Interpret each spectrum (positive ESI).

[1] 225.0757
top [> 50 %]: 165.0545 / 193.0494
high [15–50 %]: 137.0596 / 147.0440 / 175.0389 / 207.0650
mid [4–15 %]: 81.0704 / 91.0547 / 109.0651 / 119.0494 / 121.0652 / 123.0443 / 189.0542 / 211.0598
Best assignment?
The ion is C11H13O5+. Estimated probability 1.00. RT 125 s.
Assigned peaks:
  211.0598 = C10H11O5+ (CH2 lost)
  207.0650 = C11H11O4+ (H2O lost)
  193.0494 = C10H9O4+ (CH4O lost)
  189.0542 = C11H9O3+ (2 H2O lost)
  175.0389 = C10H7O3+ (CH6O2 lost)
  165.0545 = C9H9O3+ (C2H4O2 lost)
  147.0440 = C9H7O2+ (C2H6O3 lost)
  137.0596 = C8H9O2+ (C3H4O3 lost)
  123.0443 = C7H7O2+
  121.0652 = C8H9O+
  119.0494 = C8H7O+
  109.0651 = C7H9O+
  91.0547 = C7H7+
  81.0704 = C6H9+

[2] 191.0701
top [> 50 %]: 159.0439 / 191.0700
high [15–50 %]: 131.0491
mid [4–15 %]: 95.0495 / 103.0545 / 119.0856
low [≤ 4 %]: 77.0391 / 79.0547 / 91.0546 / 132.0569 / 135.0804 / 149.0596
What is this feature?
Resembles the [M+H-H2O]+ spectrum of Sinapyl alcohol (COc1cc(C=CCO)cc(OC)c1O, m/z 193.0859); the precursor differs by -H2. Ion formula C11H11O3+. The formula is firmer than the structure. RT 126 s.
Assigned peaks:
  191.0700 = C11H11O3+ (precursor)
  159.0439 = C10H7O2+ (CH4O lost)
  149.0596 = C9H9O2+ (C2H2O lost)
  135.0804 = C9H11O+ (C2O2 lost)
  131.0491 = C9H7O+ (C2H4O2 lost)
  119.0856 = C9H11+ (C2O3 lost)
  103.0545 = C8H7+ (C3H4O3 lost)
  95.0495 = C6H7O+ (C5H4O2 lost)
  91.0546 = C7H7+
  79.0547 = C6H7+
  77.0391 = C6H5+

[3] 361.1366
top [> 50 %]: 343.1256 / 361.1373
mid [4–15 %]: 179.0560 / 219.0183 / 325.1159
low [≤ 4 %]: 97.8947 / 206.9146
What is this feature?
The ion is C16H22N2NaO6+. This ion alone may not settle the call. Estimated probability 0.95. RT 126 s.
Assigned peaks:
  361.1373 = C16H22N2NaO6+ (precursor)
  343.1256 = C16H20N2NaO5+ (H2O lost)
  179.0560 = C6H11O6+

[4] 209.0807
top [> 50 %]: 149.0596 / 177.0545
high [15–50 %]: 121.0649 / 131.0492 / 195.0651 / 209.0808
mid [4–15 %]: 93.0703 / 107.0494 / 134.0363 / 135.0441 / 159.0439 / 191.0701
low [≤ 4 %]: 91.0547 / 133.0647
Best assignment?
The ion is C11H13O4+. Estimated probability 1.00. RT 127 s.
Assigned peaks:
  209.0808 = C11H13O4+ (precursor)
  195.0651 = C10H11O4+ (CH2 lost)
  191.0701 = C11H11O3+ (H2O lost)
  177.0545 = C10H9O3+ (CH4O lost)
  159.0439 = C10H7O2+ (CH6O2 lost)
  149.0596 = C9H9O2+ (C2H4O2 lost)
  135.0441 = C8H7O2+ (C3H6O2 lost)
  131.0492 = C9H7O+ (C2H6O3 lost)
  121.0649 = C8H9O+ (C3H4O3 lost)
  107.0494 = C7H7O+
  93.0703 = C7H9+

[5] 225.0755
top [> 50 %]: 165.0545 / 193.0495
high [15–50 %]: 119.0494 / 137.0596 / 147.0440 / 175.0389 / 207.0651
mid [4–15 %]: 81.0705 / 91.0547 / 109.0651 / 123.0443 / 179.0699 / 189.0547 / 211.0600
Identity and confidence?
The ion is C11H13O5+. Estimated probability 1.00. RT 130 s.
Assigned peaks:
  211.0600 = C10H11O5+ (CH2 lost)
  207.0651 = C11H11O4+ (H2O lost)
  193.0495 = C10H9O4+ (CH4O lost)
  189.0547 = C11H9O3+ (2 H2O lost)
  179.0699 = C10H11O3+ (CH2O2 lost)
  175.0389 = C10H7O3+ (CH6O2 lost)
  165.0545 = C9H9O3+ (C2H4O2 lost)
  147.0440 = C9H7O2+ (C2H6O3 lost)
  137.0596 = C8H9O2+ (C3H4O3 lost)
  123.0443 = C7H7O2+
  119.0494 = C8H7O+
  109.0651 = C7H9O+
  91.0547 = C7H7+
  81.0705 = C6H9+

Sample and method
Sample origin: Stachytarpheta cayennensis
Acquired on: Q Exactive
Preparation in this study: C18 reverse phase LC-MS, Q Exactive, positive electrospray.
Run details: latitude and longitude as deposited: 21.62 N, 158.02 W; material: plant; method: C18 reverse phase, positive mode, Q Exactive; extract: methanol-water (4:1)
Study: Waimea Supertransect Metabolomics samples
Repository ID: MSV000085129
